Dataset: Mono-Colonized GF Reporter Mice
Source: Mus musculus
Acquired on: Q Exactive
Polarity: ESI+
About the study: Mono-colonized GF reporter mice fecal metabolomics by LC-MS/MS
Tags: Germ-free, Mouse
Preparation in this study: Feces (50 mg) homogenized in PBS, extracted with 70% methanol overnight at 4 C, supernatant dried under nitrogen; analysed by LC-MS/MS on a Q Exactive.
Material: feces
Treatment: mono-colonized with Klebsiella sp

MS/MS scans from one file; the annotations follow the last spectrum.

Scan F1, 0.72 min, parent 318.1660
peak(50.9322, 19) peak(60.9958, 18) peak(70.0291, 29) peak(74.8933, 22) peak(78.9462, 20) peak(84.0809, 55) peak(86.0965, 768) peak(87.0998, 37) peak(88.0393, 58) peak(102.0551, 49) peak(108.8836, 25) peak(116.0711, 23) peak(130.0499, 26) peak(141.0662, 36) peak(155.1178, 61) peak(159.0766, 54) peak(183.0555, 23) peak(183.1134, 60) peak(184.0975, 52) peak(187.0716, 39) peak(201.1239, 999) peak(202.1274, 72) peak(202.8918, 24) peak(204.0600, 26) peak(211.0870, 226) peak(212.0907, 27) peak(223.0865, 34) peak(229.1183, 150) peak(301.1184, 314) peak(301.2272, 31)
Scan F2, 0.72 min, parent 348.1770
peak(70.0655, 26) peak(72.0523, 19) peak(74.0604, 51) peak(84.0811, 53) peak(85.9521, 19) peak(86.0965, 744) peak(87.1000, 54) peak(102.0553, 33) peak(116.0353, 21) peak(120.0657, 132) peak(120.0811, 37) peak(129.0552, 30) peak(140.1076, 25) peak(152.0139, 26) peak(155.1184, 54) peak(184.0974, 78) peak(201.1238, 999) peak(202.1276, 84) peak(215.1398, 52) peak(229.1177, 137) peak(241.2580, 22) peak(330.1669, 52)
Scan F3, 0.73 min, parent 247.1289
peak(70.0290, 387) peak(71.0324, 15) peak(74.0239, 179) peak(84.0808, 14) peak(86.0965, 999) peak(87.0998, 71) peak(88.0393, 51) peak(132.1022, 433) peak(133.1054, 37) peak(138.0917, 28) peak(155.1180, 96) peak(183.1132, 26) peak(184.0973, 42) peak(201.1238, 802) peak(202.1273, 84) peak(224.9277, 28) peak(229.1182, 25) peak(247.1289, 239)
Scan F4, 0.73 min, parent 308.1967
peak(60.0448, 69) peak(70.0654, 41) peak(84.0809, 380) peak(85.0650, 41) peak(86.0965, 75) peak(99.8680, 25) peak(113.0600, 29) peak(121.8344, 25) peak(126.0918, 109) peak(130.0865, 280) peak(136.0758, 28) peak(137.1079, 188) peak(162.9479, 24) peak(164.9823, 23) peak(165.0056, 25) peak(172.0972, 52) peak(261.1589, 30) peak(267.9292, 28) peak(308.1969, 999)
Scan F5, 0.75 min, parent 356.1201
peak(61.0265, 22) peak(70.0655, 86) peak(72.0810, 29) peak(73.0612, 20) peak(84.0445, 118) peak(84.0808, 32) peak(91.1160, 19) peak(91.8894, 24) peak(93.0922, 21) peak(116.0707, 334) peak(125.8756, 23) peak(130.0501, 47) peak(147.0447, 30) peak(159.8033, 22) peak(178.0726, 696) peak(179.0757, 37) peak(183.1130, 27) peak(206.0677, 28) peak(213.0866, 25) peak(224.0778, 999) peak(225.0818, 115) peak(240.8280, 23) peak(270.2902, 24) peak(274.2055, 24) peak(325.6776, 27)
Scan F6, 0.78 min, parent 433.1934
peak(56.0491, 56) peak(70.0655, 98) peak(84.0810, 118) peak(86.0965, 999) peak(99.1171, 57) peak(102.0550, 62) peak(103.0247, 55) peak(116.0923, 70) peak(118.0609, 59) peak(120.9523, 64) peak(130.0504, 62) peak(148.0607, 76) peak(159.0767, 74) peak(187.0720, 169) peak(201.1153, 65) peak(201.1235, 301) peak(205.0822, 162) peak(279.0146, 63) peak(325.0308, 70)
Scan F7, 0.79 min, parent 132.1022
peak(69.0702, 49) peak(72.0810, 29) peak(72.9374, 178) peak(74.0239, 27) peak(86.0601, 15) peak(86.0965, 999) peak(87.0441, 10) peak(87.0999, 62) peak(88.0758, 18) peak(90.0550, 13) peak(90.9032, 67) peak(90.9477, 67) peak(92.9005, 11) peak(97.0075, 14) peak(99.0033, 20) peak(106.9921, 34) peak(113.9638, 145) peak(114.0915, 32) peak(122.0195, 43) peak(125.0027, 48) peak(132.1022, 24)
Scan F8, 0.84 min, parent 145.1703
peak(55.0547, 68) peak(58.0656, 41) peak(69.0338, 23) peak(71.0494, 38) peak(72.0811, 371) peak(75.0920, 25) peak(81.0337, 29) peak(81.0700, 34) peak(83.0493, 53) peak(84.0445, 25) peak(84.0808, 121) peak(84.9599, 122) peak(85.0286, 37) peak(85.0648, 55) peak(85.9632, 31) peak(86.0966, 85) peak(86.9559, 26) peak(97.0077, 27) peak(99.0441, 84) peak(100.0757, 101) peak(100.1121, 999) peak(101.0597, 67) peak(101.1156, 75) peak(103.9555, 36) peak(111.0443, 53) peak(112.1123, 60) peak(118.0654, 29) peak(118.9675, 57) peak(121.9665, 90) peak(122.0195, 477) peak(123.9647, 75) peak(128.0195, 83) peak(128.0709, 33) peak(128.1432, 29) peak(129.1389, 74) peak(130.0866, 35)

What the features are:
F1 (318.1660): C13H24N3O6+; most likely C13H23N3O6 as [M+H]+. No structure assigned.
Structure candidates for C13H23N3O6 [M+H]+, most likely first: 0.16 Asp-Ile-Ala, CCC(C)C(NC(=O)C(N)CC(=O)O)C(=O)NC(C)C(=O)O | 0.09 Leu-Asp-Ala, CC(C)CC(N)C(=O)NC(CC(=O)O)C(=O)NC(C)C(=O)O | 0.07 Asp-Leu-Ala, CC(C)CC(NC(=O)C(N)CC(=O)O)C(=O)NC(C)C(=O)O | 0.04 Ile-Asp-Ala, CCC(C)C(N)C(=O)NC(CC(=O)O)C(=O)NC(C)C(=O)O | 0.64 none of these
Peak formulas, by exact mass: 229.1183 C10H17N2O4+ (loss of C3H7NO2) | 201.1239 C9H17N2O3+ | 184.0975 C9H14NO3+ | 183.1134 C9H15N2O2+ | 159.0766 C6H11N2O3+ | 155.1178 C8H15N2O+ | 102.0551 C4H8NO2+ | 88.0393 C3H6NO2+ | 86.0965 C5H12N+ | 84.0809 C5H10N+
F2 (348.1770): C14H26N3O7+; most likely C14H25N3O7 as [M+H]+. No structure assigned. (p = 0.99).
Structure candidates for C14H25N3O7 [M+H]+, most likely first: 0.20 Asp-Leu-Thr, CC(C)CC(NC(=O)C(N)CC(=O)O)C(=O)NC(C(=O)O)C(C)O | 0.13 Asp-Ile-Thr, CCC(C)C(NC(=O)C(N)CC(=O)O)C(=O)NC(C(=O)O)C(C)O | 0.67 none of these
Peak formulas, by exact mass: 330.1669 C14H24N3O6+ (loss of H2O) | 229.1177 C10H17N2O4+ | 215.1398 C10H19N2O3+ | 201.1238 C9H17N2O3+ | 184.0974 C9H14NO3+ | 155.1184 C8H15N2O+ | 120.0657 C4H10NO3+ | 86.0965 C5H12N+ | 84.0811 C5H10N+ | 74.0604 C3H8NO+
F3 (247.1289): C10H19N2O5+; most likely C10H18N2O5 as [M+H]+. No structure assigned. (p = 0.99).
Structure candidates for C10H18N2O5 [M+H]+, most likely first: 0.43 beta-Aspartylleucine, CC(C)CC(NC(=O)CC(N)C(=O)O)C(=O)O | 0.03 Asp-Ile, CCC(C)C(NC(=O)C(N)CC(=O)O)C(=O)O | 0.54 none of these
Peak formulas, by exact mass: 247.1289 C10H19N2O5+ precursor | 201.1238 C9H17N2O3+ (loss of CH2O2) | 184.0973 C9H14NO3+ (loss of CH5NO2) | 155.1180 C8H15N2O+ (loss of C2H4O4) | 132.1022 C6H14NO2+ | 88.0393 C3H6NO2+ | 86.0965 C5H12N+ | 74.0239 C2H4NO2+ | 70.0290 C3H4NO+
F4 (308.1967): Ion formula C16H26N3O3+; adduct and structure open.
Peak formulas, by exact mass: 308.1969 C16H26N3O3+ precursor | 261.1589 C15H21N2O2+ (loss of CH5NO) | 172.0972 C8H14NO3+ | 137.1079 C8H13N2+ | 136.0758 C8H10NO+ | 130.0865 C6H12NO2+ | 126.0918 C7H12NO+ | 113.0600 C6H9O2+ | 86.0965 C5H12N+ | 85.0650 C5H9O+ | 84.0809 C5H10N+ | 70.0654 C4H8N+ | 60.0448 C2H6NO+
F5 (356.1201): C13H18N5O7+; most likely C13H17N5O7 as [M+H]+. No structure assigned. (p = 0.96).
Structure candidates for C13H17N5O7 [M+H]+, most likely first: 0.39 CC(Nc1nc(O)c2ncn(C3OC(CO)C(O)C3O)c2n1)C(=O)O | 0.04 CC(C(=O)O)C12N=CN(C3OC(CO)C(O)C3O)C1=NC(=N)NC2=O | 0.57 none of these
Peak formulas, by exact mass: 224.0778 C8H10N5O3+ | 178.0726 C7H8N5O+ | 130.0501 C5H8NO3+ | 116.0707 C5H10NO2+ | 84.0445 C4H6NO+ | 70.0655 C4H8N+
F6 (433.1934): C17H29N4O9+; most likely C17H28N4O9 as [M+H]+. No structure assigned. Likely class: Polypeptides.
Peak formulas, by exact mass: 205.0822 C7H13N2O5+ | 201.1235 C9H17N2O3+ | 187.0720 C7H11N2O4+ | 159.0767 C6H11N2O3+ | 148.0607 C5H10NO4+ | 130.0504 C5H8NO3+ | 118.0609 C3H8N3O2+ | 102.0550 C4H8NO2+ | 99.1171 C7H15+ | 86.0965 C5H12N+ | 84.0810 C5H10N+ | 70.0655 C4H8N+ | 56.0491 C3H6N+
F7 (132.1022): Ion formula C6H14NO2+; adduct and structure open. Possibly formed in the source.
Peak formulas, by exact mass: 132.1022 C6H14NO2+ precursor | 86.0965 C5H12N+ (loss of CH2O2) | 69.0702 C5H9+ (loss of CH5NO2)
F8 (145.1703): C8H21N2+; most likely C8H20N2 as [M+H]+. No structure assigned.
Peak formulas, by exact mass: 129.1389 C7H17N2+ (loss of CH4) | 100.1121 C6H14N+ (loss of C2H7N) | 86.0966 C5H12N+ (loss of C3H9N) | 72.0811 C4H10N+ (loss of C4H11N) | 58.0656 C3H8N+ (loss of C5H13N) | 55.0547 C4H7+ (loss of C4H14N2)
